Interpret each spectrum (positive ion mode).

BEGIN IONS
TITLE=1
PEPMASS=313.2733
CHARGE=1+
57.0340 22 C3H5O+
57.0704 66 C4H9+
69.0702 19 C5H9+
71.0859 53 C5H11+
81.0701 31 C6H9+
83.0856 20 C6H11+
85.1014 34 C6H13+
95.0856 41 C7H11+
109.1011 19 C8H13+
313.2736 100 precursor
END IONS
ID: The ion is C19H37O3+. Class: Glycerolipids. RT 461 s.

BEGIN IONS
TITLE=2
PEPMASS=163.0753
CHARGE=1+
72.9374 6
105.0336 100 C7H5O+
113.9638 17
131.9743 9
163.0755 21 precursor
END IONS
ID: The ion is C10H11O2+. RT 450 s.
Possible structures (probability): Benzoylacetone, CC(=O)CC(=O)c1ccccc1 as [M+H]+, p=0.30; Allyl benzoate, C=CCOC(=O)c1ccccc1 as [M+H]+, p=0.06; 2-hydroxypropyl benzoate, CC(O)COC(=O)c1ccccc1 as [M+H-H2O]+, p=0.05; 3-hydroxypropyl benzoate, O=C(OCCCO)c1ccccc1 as [M+H-H2O]+, p=0.03; none of these, p=0.56

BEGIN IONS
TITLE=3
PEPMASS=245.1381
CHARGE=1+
55.0547 22 C4H7+
57.0340 16 C3H5O+
67.0546 13 C5H7+
83.0857 26 C6H11+
97.1012 86 C7H13+
107.0856 22 C8H11+
125.0961 100
171.1017 14 C9H15O3+
189.1122 75 C9H17O4+
245.1382 50 precursor
END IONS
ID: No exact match. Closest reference: Diethyl 2-methyl-3-oxosuccinate, CCOC(=O)C(=O)C(C)C(=O)OCC ([M+H]+ 203.0914), shifted by +42.0470 (+C3H6). (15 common, 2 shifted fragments) That gives C12H20O5 ([M+H]+). The formula is firmer than the structure. RT 406 s.

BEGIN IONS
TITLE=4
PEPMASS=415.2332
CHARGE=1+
55.0548 27 C4H7+
67.0547 13 C5H7+
81.0702 14 C6H9+
83.0857 33 C6H11+
97.1013 97 C7H13+
107.0857 29 C8H11+
125.0963 100
149.0601 19 C9H9O2+
189.1124 62 C9H17O4+
227.1281 33 C12H19O4+
END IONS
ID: The ion is C21H35O8+. RT 360 s.

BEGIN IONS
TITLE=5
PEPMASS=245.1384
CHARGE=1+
55.0548 21 C4H7+
57.0340 18 C3H5O+
67.0546 14 C5H7+
81.0702 11 C6H9+
83.0857 26 C6H11+
97.1013 82 C7H13+
107.0856 23 C8H11+
125.0962 100
189.1124 71 C9H17O4+
245.1364 50 precursor
END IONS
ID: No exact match. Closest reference: Diethyl 2-methyl-3-oxosuccinate, CCOC(=O)C(=O)C(C)C(=O)OCC ([M+H]+ 203.0914), shifted by +42.0470 (+C3H6). 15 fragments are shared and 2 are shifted. Ion C12H21O5+, neutral C12H20O5. The formula is firmer than the structure. RT 274 s.

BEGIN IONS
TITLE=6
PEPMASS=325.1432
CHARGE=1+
95.0856 43 C7H11+
107.0493 100 C7H7O+
109.1014 35 C8H13+
133.0649 75 C9H9O+
147.0805 31 C10H11O+
153.0549 38 C8H9O3+
177.0549 76 C10H9O3+
178.0627 60 C10H10O3+•
191.0708 32 C11H11O3+
325.1441 95 precursor
END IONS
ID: Best ion formula, uncertain: C20H21O4+. RT 287 s.

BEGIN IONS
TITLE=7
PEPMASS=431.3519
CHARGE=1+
57.0703 18 C4H9+
69.0703 25 C5H9+
71.0858 22 C5H11+
81.0701 41 C6H9+
83.0857 19 C6H11+
95.0855 26 C7H11+
97.1014 20 C7H13+
107.0855 21 C8H11+
109.1012 28 C8H13+
431.3529 100 precursor
END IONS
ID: The ion is C28H47O3+. Class: Steroids and steroid derivatives. RT 532 s.

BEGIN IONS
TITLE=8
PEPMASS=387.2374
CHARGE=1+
55.0547 40 C4H7+
81.0702 40 C6H9+
83.0857 31 C6H11+
97.1013 100 C7H13+
107.0857 44 C8H11+
125.0961 93
135.1171 49 C10H15+
189.1119 70 C9H17O4+
261.2584 27
387.2374 31 precursor
END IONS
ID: The ion is C20H35O7+. RT 539 s.

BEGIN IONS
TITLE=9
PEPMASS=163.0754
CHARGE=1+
105.0336 24 C7H5O+
119.0492 77 C8H7O+
120.0525 3
163.0755 100 precursor
END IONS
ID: The ion is C10H11O2+. RT 367 s.

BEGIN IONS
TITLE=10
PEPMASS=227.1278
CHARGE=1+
55.0548 16 C4H7+
67.0547 19 C5H7+
79.0545 9 C6H7+
83.0857 14 C6H11+
97.1013 48 C7H13+
107.0856 16 C8H11+
109.1012 10 C8H13+
125.0962 60
189.1123 30 C9H17O4+
227.1281 100 precursor
END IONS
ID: The ion is C12H19O4+. Possibly formed in the source. RT 504 s.

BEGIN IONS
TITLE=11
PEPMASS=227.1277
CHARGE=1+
55.0548 11 C4H7+
67.0546 15 C5H7+
81.0701 12 C6H9+
83.0857 11 C6H11+
97.1014 46 C7H13+
107.0857 11 C8H11+
109.1009 6 C8H13+
125.0961 54
189.1124 31 C9H17O4+
227.1279 100 precursor
END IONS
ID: The ion is C12H19O4+. RT 535 s.

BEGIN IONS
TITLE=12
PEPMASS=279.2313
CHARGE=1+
57.0704 20 C4H9+
67.0546 78 C5H7+
81.0701 97 C6H9+
93.0699 17 C7H9+
95.0855 100 C7H11+
109.1012 79 C8H13+
121.1012 17
123.1168 33 C9H15+
169.1224 19 C10H17O2+
279.2316 61 precursor
END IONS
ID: The ion is C18H31O2+. Class: Fatty Acyls. RT 408 s.

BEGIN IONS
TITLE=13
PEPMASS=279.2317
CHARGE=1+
67.0546 58 C5H7+
69.0701 36 C5H9+
81.0701 94 C6H9+
93.0699 48 C7H9+
95.0856 100 C7H11+
107.0855 37 C8H11+
109.1012 60 C8H13+
121.1012 50
135.1172 35 C10H15+
279.2321 55 precursor
END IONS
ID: The ion is C18H31O2+. Class: Fatty Acyls. RT 458 s.

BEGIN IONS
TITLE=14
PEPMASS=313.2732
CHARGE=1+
57.0340 20 C3H5O+
57.0704 60 C4H9+
69.0702 13 C5H9+
71.0859 50 C5H11+
81.0702 21 C6H9+
83.0857 18 C6H11+
85.1014 24 C6H13+
95.0856 32 C7H11+
109.1013 16 C8H13+
313.2740 100 precursor
END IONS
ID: The ion is C19H37O3+. Class: Glycerolipids. RT 492 s.

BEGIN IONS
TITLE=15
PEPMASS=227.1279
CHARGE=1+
55.0548 13 C4H7+
67.0547 19 C5H7+
79.0545 10 C6H7+
83.0858 11 C6H11+
97.1013 43 C7H13+
107.0857 16 C8H11+
109.1013 13 C8H13+
125.0963 59
189.1123 29 C9H17O4+
227.1277 100 precursor
END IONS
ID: The ion is C12H19O4+. RT 296 s.

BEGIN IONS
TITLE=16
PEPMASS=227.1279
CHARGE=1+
55.0547 14 C4H7+
67.0546 17 C5H7+
79.0544 9 C6H7+
83.0857 12 C6H11+
97.1012 40 C7H13+
107.0856 17 C8H11+
109.1012 10 C8H13+
125.0962 55
189.1123 29 C9H17O4+
227.1278 100 precursor
END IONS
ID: The ion is C12H19O4+. RT 264 s.

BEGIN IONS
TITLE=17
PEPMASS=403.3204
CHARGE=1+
71.0859 25 C5H11+
81.0701 54 C6H9+
95.0855 37 C7H11+
107.0856 30 C8H11+
109.1013 21 C8H13+
121.1013 43
135.1169 100 C10H15+
163.1484 26 C12H19+
177.1637 21 C13H21+
275.2733 75 C20H35+
END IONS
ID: The ion is C26H43O3+. RT 482 s.

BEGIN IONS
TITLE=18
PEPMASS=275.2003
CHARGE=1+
71.0859 16 C5H11+
81.0701 14 C6H9+
105.0700 20 C8H9+
119.0857 16 C9H11+
131.0856 14 C10H11+
133.1014 21 C10H13+
145.1014 16 C11H13+
147.1171 16 C11H15+
247.2060 14 C17H27O+
275.2008 100 precursor
END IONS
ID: The ion is C18H27O2+. Class: Fatty Acyls. RT 363 s.

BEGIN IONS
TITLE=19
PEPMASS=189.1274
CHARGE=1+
107.0491 3 C7H7O+
121.0648 13 C8H9O+
133.0648 18 C9H9O+
147.0805 24 C10H11O+
148.0838 1
171.1168 2 C13H15+
189.1274 100 precursor
END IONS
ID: The ion is C13H17O+. RT 276 s.

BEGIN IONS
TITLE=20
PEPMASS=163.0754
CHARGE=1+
72.9374 20
90.9477 8
105.0336 100 C7H5O+
113.9638 52
131.9743 28
163.0755 23 precursor
END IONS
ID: The ion is C10H11O2+. RT 503 s.
Possible structures (probability): Benzoylacetone, CC(=O)CC(=O)c1ccccc1 as [M+H]+, p=0.30; Allyl benzoate, C=CCOC(=O)c1ccccc1 as [M+H]+, p=0.06; 2-hydroxypropyl benzoate, CC(O)COC(=O)c1ccccc1 as [M+H-H2O]+, p=0.05; 3-hydroxypropyl benzoate, O=C(OCCCO)c1ccccc1 as [M+H-H2O]+, p=0.03; none of these, p=0.56

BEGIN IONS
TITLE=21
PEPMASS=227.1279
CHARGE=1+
55.0548 15 C4H7+
67.0546 18 C5H7+
79.0545 11 C6H7+
83.0857 12 C6H11+
97.1013 45 C7H13+
107.0856 16 C8H11+
109.1013 10 C8H13+
125.0963 54
189.1123 30 C9H17O4+
227.1278 100 precursor
END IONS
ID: The ion is C12H19O4+. Possibly formed in the source. RT 358 s.

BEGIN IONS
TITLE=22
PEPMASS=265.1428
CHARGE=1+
67.0547 15 C5H7+
81.0701 28 C6H9+
93.0700 19 C7H9+
95.0856 22 C7H11+
99.0443 15 C5H7O2+
107.0857 16 C8H11+
135.0809 17 C9H11O+
163.1121 17 C11H15O+
207.1023 15 C12H15O3+
265.1430 100 precursor
END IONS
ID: The ion is C15H21O4+. RT 271 s.

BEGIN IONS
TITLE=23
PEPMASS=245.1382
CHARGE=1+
55.0547 23 C4H7+
57.0340 17 C3H5O+
67.0546 13 C5H7+
83.0857 26 C6H11+
97.1012 82 C7H13+
107.0856 25 C8H11+
125.0962 100
171.1018 12 C9H15O3+
189.1123 72 C9H17O4+
245.1381 52 precursor
END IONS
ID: Level 3: related to the [M+H]+ ion of Diethyl 2-methyl-3-oxosuccinate, CCOC(=O)C(=O)C(C)C(=O)OCC, with +C3H6 (+42.0470 Da). 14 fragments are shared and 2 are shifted. Likely C12H20O5, observed as [M+H]+. The formula is firmer than the structure. RT 503 s.

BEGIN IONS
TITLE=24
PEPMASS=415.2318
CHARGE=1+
55.0547 22 C4H7+
67.0546 13 C5H7+
81.0700 13 C6H9+
83.0857 31 C6H11+
97.1012 99 C7H13+
107.0856 26 C8H11+
125.0961 100
189.1122 62 C9H17O4+
227.1278 28 C12H19O4+
415.2328 26 precursor
END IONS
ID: The ion is C21H35O8+. RT 409 s.

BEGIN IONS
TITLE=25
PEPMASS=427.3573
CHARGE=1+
57.0704 22 C4H9+
69.0702 27 C5H9+
71.0859 24 C5H11+
81.0701 40 C6H9+
95.0856 53 C7H11+
109.1013 30 C8H13+
133.1013 22 C10H13+
381.3525 25 C28H45+
409.3479 27 C29H45O+
427.3584 100 precursor
END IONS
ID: The ion is C29H47O2+. Class: Steroids and steroid derivatives. RT 497 s.
Possible structures for C29H46O2 [M+H]+ (probability): CCC(CCC(C)C1CCC2(C)C1CCC1C2CC(=O)C2=CC(=O)CCC21C)C(C)C, p=0.07; CCC(CCC(C)C1CCC2C3=CC(=O)C4CC(=O)CCC4(C)C3CCC21C)C(C)C (in silico), p=0.06; none of these, p=0.87

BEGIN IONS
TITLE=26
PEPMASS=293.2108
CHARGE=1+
69.0702 14 C5H9+
71.0859 13 C5H11+
81.0701 16 C6H9+
95.0492 25 C6H7O+
95.0856 14 C7H11+
111.0441 17 C6H7O2+
151.1119 24 C10H15O+
247.2057 22 C17H27O+
275.2003 21 C18H27O2+
293.2108 100 precursor
END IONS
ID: The ion is C18H29O3+. RT 368 s.

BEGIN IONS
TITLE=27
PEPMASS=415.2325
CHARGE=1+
55.0547 21 C4H7+
67.0546 11 C5H7+
83.0857 27 C6H11+
97.1012 92 C7H13+
107.0856 21 C8H11+
125.0962 100
171.1016 10 C9H15O3+
189.1123 60 C9H17O4+
227.1280 26 C12H19O4+
415.2331 27 precursor
END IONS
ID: The ion is C21H35O8+. RT 533 s.

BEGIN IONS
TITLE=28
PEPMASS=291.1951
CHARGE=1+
57.0704 76 C4H9+
67.0546 20 C5H7+
85.0650 86 C5H9O+
95.0493 23 C6H7O+
109.1013 24 C8H13+
137.0963 27 C9H13O+
207.1383 28 C13H19O2+
245.1903 23 C17H25O+
273.1849 28 C18H25O2+
291.1948 100 precursor
END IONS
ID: The ion is C18H27O3+. RT 337 s.

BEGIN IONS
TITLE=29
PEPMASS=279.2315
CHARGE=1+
57.0704 33 C4H9+
67.0546 61 C5H7+
71.0859 31 C5H11+
81.0701 100 C6H9+
93.0699 34 C7H9+
95.0856 97 C7H11+
107.0856 32 C8H11+
109.1012 43 C8H13+
121.1012 36
279.2318 68 precursor
END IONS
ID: The ion is C18H31O2+. Class: Fatty Acyls. RT 369 s.

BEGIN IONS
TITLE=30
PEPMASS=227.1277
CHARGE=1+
55.0548 16 C4H7+
67.0547 18 C5H7+
79.0545 10 C6H7+
83.0858 11 C6H11+
97.1013 47 C7H13+
107.0856 17 C8H11+
109.1014 9 C8H13+
125.0963 59
189.1124 31 C9H17O4+
227.1280 100 precursor
END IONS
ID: The ion is C12H19O4+. RT 327 s.

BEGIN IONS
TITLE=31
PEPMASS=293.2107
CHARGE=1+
67.0546 35 C5H7+
71.0859 36 C5H11+
81.0701 45 C6H9+
93.0700 37 C7H9+
95.0856 41 C7H11+
151.1119 52 C10H15O+
163.1119 54 C11H15O+
177.1277 49 C12H17O+
275.2002 50 C18H27O2+
293.2114 100 precursor
END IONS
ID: The ion is C18H29O3+. RT 317 s.

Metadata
Acquired on: Q Exactive
Run type: blank
Method: C18 RP-UHPLC Q Exactive positive
Data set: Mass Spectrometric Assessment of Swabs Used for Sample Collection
